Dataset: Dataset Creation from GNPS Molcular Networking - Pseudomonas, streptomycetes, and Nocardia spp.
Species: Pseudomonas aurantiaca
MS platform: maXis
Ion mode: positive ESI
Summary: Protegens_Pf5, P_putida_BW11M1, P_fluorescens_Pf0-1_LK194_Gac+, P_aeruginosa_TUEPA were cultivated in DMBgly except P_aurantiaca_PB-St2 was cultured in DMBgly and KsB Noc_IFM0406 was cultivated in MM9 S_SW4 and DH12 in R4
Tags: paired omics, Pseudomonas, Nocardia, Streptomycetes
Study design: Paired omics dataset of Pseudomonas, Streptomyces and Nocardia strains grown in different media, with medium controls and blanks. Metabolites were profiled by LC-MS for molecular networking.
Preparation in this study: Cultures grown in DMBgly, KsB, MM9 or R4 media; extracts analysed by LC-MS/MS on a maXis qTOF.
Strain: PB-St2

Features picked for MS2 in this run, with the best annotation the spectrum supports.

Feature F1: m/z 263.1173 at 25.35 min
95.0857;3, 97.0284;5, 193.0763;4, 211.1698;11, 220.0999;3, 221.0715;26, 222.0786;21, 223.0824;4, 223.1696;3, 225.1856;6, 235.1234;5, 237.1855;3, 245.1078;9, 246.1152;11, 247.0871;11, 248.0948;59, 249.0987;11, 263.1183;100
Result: Likely formula C17H14N2O ([M+H]+, ion C17H15N2O+).
Assigned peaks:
193.0763 = C13H9N2+ (C4H6O lost)
221.0715 = C14H9N2O+ (C3H6 lost)
222.0786 = C14H10N2O+•
235.1234 = C16H15N2+ (CO lost)
245.1078 = C17H13N2+ (H2O lost)
246.1152 = C17H14N2+•
247.0871 = C16H11N2O+ (CH4 lost)
248.0948 = C16H12N2O+•
263.1183 = precursor

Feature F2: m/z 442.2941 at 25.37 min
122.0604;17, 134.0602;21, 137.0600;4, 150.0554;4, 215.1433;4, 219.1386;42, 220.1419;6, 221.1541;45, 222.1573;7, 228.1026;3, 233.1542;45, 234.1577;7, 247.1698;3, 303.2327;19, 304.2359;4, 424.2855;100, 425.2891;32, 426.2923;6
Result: Likely formula C27H39NO4 ([M+H]+, ion C27H40NO4+).
Assigned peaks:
122.0604 = C7H8NO+
134.0602 = C8H8NO+
150.0554 = C8H8NO2+
215.1433 = C15H19O+
219.1386 = C14H19O2+
221.1541 = C14H21O2+
233.1542 = C15H21O2+
303.2327 = C20H31O2+
424.2855 = C27H38NO3+ (H2O lost)

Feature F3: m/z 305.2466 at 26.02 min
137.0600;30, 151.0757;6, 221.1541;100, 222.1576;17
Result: The ion is C20H33O2+.
Assigned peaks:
137.0600 = C8H9O2+
151.0757 = C9H11O2+
221.1541 = C14H21O2+ (C6H12 lost)

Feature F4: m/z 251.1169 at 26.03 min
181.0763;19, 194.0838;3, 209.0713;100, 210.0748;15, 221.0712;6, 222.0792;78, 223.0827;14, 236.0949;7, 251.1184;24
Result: The ion is C16H15N2O+.
Assigned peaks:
181.0763 = C12H9N2+ (C4H6O lost)
209.0713 = C13H9N2O+ (C3H6 lost)
221.0712 = C14H9N2O+ (C2H6 lost)
222.0792 = C14H10N2O+•
251.1184 = precursor

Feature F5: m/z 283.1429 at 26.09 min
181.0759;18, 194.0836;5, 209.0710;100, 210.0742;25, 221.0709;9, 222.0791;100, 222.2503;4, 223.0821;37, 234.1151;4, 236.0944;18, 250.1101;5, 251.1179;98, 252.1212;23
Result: Likely formula C17H18N2O2 ([M+H]+, ion C17H19N2O2+).
Assigned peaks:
181.0759 = C12H9N2+
209.0710 = C13H9N2O+ (C4H10O lost)
221.0709 = C14H9N2O+ (C3H10O lost)
222.0791 = C14H10N2O+•
236.0944 = C15H12N2O+•
251.1179 = C16H15N2O+ (CH4O lost)

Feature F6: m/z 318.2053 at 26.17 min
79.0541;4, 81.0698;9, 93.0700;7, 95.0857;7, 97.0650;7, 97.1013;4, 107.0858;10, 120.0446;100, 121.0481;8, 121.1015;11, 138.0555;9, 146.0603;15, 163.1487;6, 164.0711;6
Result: The ion is C19H28NO3+. Class: Benzene and substituted derivatives.
Assigned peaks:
81.0698 = C6H9+
93.0700 = C7H9+
95.0857 = C7H11+
97.0650 = C6H9O+
97.1013 = C7H13+
107.0858 = C8H11+
120.0446 = C7H6NO+
121.1015 = C9H13+
138.0555 = C7H8NO2+
146.0603 = C9H8NO+
163.1487 = C12H19+
164.0711 = C9H10NO2+

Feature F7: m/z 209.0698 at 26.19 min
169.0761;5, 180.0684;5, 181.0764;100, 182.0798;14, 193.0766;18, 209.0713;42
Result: Likely formula C13H8N2O ([M+H]+, ion C13H9N2O+).
Assigned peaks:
181.0764 = C12H9N2+ (CO lost)
209.0713 = precursor

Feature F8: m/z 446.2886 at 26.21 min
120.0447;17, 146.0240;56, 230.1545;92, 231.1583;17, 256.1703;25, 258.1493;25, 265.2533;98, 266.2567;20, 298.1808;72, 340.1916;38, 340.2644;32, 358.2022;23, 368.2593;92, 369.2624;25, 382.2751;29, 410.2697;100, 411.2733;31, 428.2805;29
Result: The ion is C26H40NO5+.
Assigned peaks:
120.0447 = C7H6NO+
230.1545 = C15H20NO+
256.1703 = C17H22NO+
258.1493 = C16H20NO2+
265.2533 = C18H33O+
298.1808 = C19H24NO2+
340.2644 = C23H34NO+
358.2022 = C21H28NO4+ (C5H12O lost)
368.2593 = C24H34NO2+ (C2H6O3 lost)
382.2751 = C25H36NO2+ (CH2O2 + H2O lost)
410.2697 = C26H36NO3+ (2 H2O lost)
428.2805 = C26H38NO4+ (H2O lost)

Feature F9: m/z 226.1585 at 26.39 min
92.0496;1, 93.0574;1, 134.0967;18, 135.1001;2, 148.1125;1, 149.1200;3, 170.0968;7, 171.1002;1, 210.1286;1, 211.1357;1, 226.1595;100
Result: The ion is C16H20N+. Class: Benzene and substituted derivatives.
Assigned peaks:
92.0496 = C6H6N+
134.0967 = C9H12N+ (C7H8 lost)
148.1125 = C10H14N+ (C6H6 lost)
149.1200 = C10H15N+•
170.0968 = C12H12N+ (C4H8 lost)
210.1286 = C15H16N+ (CH4 lost)
226.1595 = precursor

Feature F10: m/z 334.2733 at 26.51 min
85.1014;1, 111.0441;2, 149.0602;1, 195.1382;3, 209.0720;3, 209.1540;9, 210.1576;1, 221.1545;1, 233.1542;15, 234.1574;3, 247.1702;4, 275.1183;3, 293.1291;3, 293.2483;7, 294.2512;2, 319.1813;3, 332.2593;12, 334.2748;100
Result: The ion is C21H36NO2+.
Assigned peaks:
85.1014 = C6H13+
111.0441 = C6H7O2+
149.0602 = C9H9O2+
195.1382 = C12H19O2+
209.1540 = C13H21O2+
221.1545 = C14H21O2+
233.1542 = C15H21O2+
247.1702 = C16H23O2+ (C5H13N lost)
293.2483 = C19H33O2+ (C2H3N lost)
334.2748 = precursor

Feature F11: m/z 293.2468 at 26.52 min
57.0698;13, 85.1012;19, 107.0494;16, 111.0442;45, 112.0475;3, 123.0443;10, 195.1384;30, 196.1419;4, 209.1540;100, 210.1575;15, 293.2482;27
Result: Likely formula C19H32O2 ([M+H]+, ion C19H33O2+). Class: Phenols.
Ranked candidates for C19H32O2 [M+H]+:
30% 2-hexyl-5-heptylresorcinol, CCCCCCCc1cc(O)c(CCCCCC)c(O)c1
7% CCCCCCCc1c(O)cc(CCCC(C)C)cc1O (in silico)
63% not listed
Assigned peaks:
57.0698 = C4H9+
85.1012 = C6H13+
107.0494 = C7H7O+
111.0442 = C6H7O2+
123.0443 = C7H7O2+
195.1384 = C12H19O2+ (C7H14 lost)
209.1540 = C13H21O2+ (C6H12 lost)
293.2482 = precursor

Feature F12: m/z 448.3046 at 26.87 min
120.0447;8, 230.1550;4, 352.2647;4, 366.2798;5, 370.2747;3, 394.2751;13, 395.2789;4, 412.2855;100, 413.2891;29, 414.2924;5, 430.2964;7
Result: Likely formula C26H41NO5 ([M+H]+, ion C26H42NO5+). Class: Benzene and substituted derivatives.
Assigned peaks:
120.0447 = C7H6NO+
366.2798 = C25H36NO+ (CH6O4 lost)
394.2751 = C26H36NO2+ (3 H2O lost)
412.2855 = C26H38NO3+ (2 H2O lost)
430.2964 = C26H40NO4+ (H2O lost)

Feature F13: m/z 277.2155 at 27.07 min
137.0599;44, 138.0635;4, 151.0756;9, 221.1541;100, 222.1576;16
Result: Likely formula C18H28O2 ([M+H]+, ion C18H29O2+).
Ranked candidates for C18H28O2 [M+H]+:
10% CCCCCCc1cc(O)c(CC=C(C)C)c(OC)c1 (in silico)
7% 7-hexyl-2,2,4-trimethyl-3,4-dihydrochromen-6-ol, CCCCCCc1cc2c(cc1O)C(C)CC(C)(C)O2
83% not listed
Assigned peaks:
137.0599 = C8H9O2+
151.0756 = C9H11O2+
221.1541 = C14H21O2+ (C4H8 lost)

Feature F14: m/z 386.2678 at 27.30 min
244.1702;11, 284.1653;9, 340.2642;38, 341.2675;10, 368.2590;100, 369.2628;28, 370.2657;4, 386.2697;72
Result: Likely formula C24H35NO3 ([M+H]+, ion C24H36NO3+).
Assigned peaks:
244.1702 = C16H22NO+
284.1653 = C18H22NO2+
340.2642 = C23H34NO+ (CH2O2 lost)
368.2590 = C24H34NO2+ (H2O lost)
386.2697 = precursor

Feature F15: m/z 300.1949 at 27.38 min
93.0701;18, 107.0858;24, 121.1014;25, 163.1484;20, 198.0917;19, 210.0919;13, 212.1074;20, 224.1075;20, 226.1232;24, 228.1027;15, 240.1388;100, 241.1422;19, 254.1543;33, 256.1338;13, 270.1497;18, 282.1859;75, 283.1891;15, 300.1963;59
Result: Likely formula C19H25NO2 ([M+H]+, ion C19H26NO2+).
Assigned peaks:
93.0701 = C7H9+
107.0858 = C8H11+
121.1014 = C9H13+
163.1484 = C12H19+
198.0917 = C13H12NO+
212.1074 = C14H14NO+ (C5H12O lost)
226.1232 = C15H16NO+ (C4H10O lost)
228.1027 = C14H14NO2+ (C5H12 lost)
240.1388 = C16H18NO+ (C3H8O lost)
254.1543 = C17H20NO+ (C2H6O lost)
256.1338 = C16H18NO2+ (C3H8 lost)
270.1497 = C17H20NO2+ (C2H6 lost)
282.1859 = C19H24NO+ (H2O lost)
300.1963 = precursor

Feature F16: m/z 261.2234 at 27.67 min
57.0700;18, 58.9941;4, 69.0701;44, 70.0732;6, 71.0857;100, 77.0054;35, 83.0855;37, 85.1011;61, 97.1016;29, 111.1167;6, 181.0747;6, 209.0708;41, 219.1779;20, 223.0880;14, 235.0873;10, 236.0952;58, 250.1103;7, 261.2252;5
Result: Likely formula C15H32OS ([M+H]+, ion C15H33OS+).
Ranked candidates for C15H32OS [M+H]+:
21% 1-propylsulfinyldodecane, CCCCCCCCCCCCS(=O)CCC
79% not listed
Assigned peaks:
57.0700 = C4H9+
58.9941 = C2H3S+
69.0701 = C5H9+
71.0857 = C5H11+
77.0054 = C2H5OS+
83.0855 = C6H11+
85.1011 = C6H13+
97.1016 = C7H13+
111.1167 = C8H15+
219.1779 = C12H27OS+ (C3H6 lost)
261.2252 = precursor

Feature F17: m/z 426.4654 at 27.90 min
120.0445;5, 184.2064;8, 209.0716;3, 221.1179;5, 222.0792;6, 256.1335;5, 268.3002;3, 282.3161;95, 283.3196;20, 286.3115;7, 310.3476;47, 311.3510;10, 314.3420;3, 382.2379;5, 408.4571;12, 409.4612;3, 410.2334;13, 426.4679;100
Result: The ion is C28H60NO+.
Ranked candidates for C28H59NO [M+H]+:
21% CCCCCCCCCC[N+]([O-])(CCCCCCCC)CCCCCCCCCC (in silico)
79% not listed
Assigned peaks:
184.2064 = C12H26N+
282.3161 = C19H40N+
286.3115 = C18H40NO+
310.3476 = C21H44N+
408.4571 = C28H58N+ (H2O lost)
426.4679 = precursor

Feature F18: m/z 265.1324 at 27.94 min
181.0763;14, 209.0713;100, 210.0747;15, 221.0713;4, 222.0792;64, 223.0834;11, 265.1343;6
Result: Likely formula C17H16N2O ([M+H]+, ion C17H17N2O+). Class: Diazanaphthalenes.
Ranked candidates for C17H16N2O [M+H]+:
24% 4-(3-methylbut-2-enyl)phenazin-1-ol, CC(C)=CCc1ccc(O)c2nc3ccccc3nc12
3% CC1(C)CCc2c(c3ccccc3c3nccnc23)O1
73% not listed
Assigned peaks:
181.0763 = C12H9N2+ (C5H8O lost)
209.0713 = C13H9N2O+ (C4H8 lost)
222.0792 = C14H10N2O+•
265.1343 = precursor

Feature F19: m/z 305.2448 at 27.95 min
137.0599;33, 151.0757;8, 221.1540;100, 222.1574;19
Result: The ion is C20H33O2+.
Assigned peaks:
137.0599 = C8H9O2+
151.0757 = C9H11O2+
221.1540 = C14H21O2+ (C6H12 lost)

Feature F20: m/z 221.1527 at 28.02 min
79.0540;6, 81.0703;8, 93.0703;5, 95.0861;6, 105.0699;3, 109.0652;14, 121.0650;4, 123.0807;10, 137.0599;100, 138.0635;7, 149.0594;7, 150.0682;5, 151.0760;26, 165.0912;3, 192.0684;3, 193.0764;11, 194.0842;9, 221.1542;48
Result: The ion is C14H21O2+.
Assigned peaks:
79.0540 = C6H7+
81.0703 = C6H9+
93.0703 = C7H9+
95.0861 = C7H11+
109.0652 = C7H9O+
123.0807 = C8H11O+ (C6H10O lost)
137.0599 = C8H9O2+ (C6H12 lost)
149.0594 = C9H9O2+ (C5H12 lost)
151.0760 = C9H11O2+ (C5H10 lost)
221.1542 = precursor

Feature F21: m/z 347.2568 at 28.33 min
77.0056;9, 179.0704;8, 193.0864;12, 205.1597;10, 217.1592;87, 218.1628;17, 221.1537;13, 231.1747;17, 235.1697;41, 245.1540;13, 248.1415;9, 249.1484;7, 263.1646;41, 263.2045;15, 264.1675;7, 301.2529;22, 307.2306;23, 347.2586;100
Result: The ion is C22H35O3+.
Assigned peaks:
179.0704 = C10H11O3+
193.0864 = C11H13O3+
205.1597 = C14H21O+
217.1592 = C15H21O+
221.1537 = C14H21O2+
231.1747 = C16H23O+
235.1697 = C15H23O2+
245.1540 = C16H21O2+
249.1484 = C15H21O3+ (C7H14 lost)
263.1646 = C16H23O3+ (C6H12 lost)
301.2529 = C21H33O+ (CH2O2 lost)
347.2586 = precursor

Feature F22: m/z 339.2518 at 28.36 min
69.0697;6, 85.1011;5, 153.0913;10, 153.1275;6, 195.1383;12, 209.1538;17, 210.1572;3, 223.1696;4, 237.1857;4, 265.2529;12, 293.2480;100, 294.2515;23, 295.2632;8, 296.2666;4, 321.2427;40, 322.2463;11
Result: Likely formula C20H34O4 ([M+H]+, ion C20H35O4+).
Assigned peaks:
69.0697 = C5H9+
85.1011 = C6H13+
153.0913 = C9H13O2+
153.1275 = C10H17O+
195.1383 = C12H19O2+
209.1538 = C13H21O2+
223.1696 = C14H23O2+
265.2529 = C18H33O+ (C2H2O3 lost)
293.2480 = C19H33O2+ (CH2O2 lost)
295.2632 = C19H35O2+ (CO2 lost)
321.2427 = C20H33O3+ (H2O lost)

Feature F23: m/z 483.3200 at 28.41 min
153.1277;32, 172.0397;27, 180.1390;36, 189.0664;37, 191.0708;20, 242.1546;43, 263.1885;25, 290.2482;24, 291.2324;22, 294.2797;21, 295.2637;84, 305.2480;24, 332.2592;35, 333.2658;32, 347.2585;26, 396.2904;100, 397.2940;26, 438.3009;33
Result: The ion is C29H43N2O4+.
Assigned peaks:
153.1277 = C10H17O+
172.0397 = C10H6NO2+
180.1390 = C11H18NO+
189.0664 = C10H9N2O2+
191.0708 = C11H11O3+
242.1546 = C16H20NO+
263.1885 = C16H25NO2+•
290.2482 = C19H32NO+
291.2324 = C19H31O2+
294.2797 = C19H36NO+
295.2637 = C19H35O2+
305.2480 = C20H33O2+
332.2592 = C21H34NO2+
333.2658 = C21H35NO2+•
347.2585 = C22H35O3+
396.2904 = C26H38NO2+ (C3H5NO2 lost)
438.3009 = C28H40NO3+ (CH3NO lost)

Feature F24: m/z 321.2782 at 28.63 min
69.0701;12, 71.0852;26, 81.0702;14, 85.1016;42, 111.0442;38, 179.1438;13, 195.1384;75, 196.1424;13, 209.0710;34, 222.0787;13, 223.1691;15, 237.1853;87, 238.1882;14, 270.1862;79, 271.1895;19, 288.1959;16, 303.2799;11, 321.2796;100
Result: Likely formula C21H36O2 ([M+H]+, ion C21H37O2+).
Ranked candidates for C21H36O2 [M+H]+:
14% Zobelliphol, CC(C)CCCCCCc1c(O)cc(CCCC(C)C)cc1O
86% not listed
Assigned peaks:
69.0701 = C5H9+
71.0852 = C5H11+
81.0702 = C6H9+
85.1016 = C6H13+
111.0442 = C6H7O2+
179.1438 = C12H19O+
195.1384 = C12H19O2+
223.1691 = C14H23O2+ (C7H14 lost)
237.1853 = C15H25O2+ (C6H12 lost)
321.2796 = precursor

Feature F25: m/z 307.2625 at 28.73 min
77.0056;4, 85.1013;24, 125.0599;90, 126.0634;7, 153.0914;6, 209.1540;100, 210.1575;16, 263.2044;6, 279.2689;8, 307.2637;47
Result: Likely formula C20H34O2 ([M+H]+, ion C20H35O2+).
Assigned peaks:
85.1013 = C6H13+
125.0599 = C7H9O2+
153.0914 = C9H13O2+
209.1540 = C13H21O2+ (C7H14 lost)
279.2689 = C19H35O+ (CO lost)
307.2637 = precursor

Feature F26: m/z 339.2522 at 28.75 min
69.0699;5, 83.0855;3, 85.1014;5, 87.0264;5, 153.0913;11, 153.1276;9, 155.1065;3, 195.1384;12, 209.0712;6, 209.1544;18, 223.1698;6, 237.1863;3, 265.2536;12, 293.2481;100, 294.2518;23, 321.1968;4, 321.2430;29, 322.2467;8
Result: Likely formula C20H34O4 ([M+H]+, ion C20H35O4+).
Assigned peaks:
69.0699 = C5H9+
85.1014 = C6H13+
153.0913 = C9H13O2+
153.1276 = C10H17O+
195.1384 = C12H19O2+
209.1544 = C13H21O2+
223.1698 = C14H23O2+
265.2536 = C18H33O+ (C2H2O3 lost)
293.2481 = C19H33O2+ (CH2O2 lost)
321.2430 = C20H33O3+ (H2O lost)

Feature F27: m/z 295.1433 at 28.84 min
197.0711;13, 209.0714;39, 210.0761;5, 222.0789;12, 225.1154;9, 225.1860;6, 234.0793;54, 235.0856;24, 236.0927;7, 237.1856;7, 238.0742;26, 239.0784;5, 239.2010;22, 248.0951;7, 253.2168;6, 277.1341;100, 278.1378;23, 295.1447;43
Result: Likely formula C18H18N2O2 ([M+H]+, ion C18H19N2O2+).
Assigned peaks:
197.0711 = C12H9N2O+ (C6H10O lost)
209.0714 = C13H9N2O+ (C5H10O lost)
222.0789 = C14H10N2O+•
234.0793 = C15H10N2O+•
238.0742 = C14H10N2O2+•
277.1341 = C18H17N2O+ (H2O lost)
295.1447 = precursor

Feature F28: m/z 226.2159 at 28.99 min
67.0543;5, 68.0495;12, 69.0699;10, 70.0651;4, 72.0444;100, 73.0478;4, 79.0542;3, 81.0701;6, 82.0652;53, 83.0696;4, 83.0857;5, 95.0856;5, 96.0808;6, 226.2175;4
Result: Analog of pentadec-2-enal oxime (CCCCCCCCCCCCC=CC=NO); mass difference -14.0157, -CH2. That gives C14H27NO ([M+H]+). Suggests one CH2 fewer (demethylated form or lower homolog). The scaffold is a hypothesis.
Assigned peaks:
67.0543 = C5H7+
68.0495 = C4H6N+
69.0699 = C5H9+
70.0651 = C4H8N+
72.0444 = C3H6NO+
79.0542 = C6H7+
81.0701 = C6H9+
82.0652 = C5H8N+
83.0857 = C6H11+
95.0856 = C7H11+
96.0808 = C6H10N+
226.2175 = precursor

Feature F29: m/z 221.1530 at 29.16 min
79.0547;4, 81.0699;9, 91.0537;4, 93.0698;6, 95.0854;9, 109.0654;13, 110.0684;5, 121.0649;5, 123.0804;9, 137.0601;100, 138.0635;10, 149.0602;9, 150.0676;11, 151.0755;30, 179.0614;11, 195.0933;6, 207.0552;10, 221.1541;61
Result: The ion is C14H21O2+.
Assigned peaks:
79.0547 = C6H7+
81.0699 = C6H9+
93.0698 = C7H9+
95.0854 = C7H11+
109.0654 = C7H9O+
121.0649 = C8H9O+
123.0804 = C8H11O+ (C6H10O lost)
137.0601 = C8H9O2+ (C6H12 lost)
149.0602 = C9H9O2+ (C5H12 lost)
150.0676 = C9H10O2+•
151.0755 = C9H11O2+ (C5H10 lost)
221.1541 = precursor
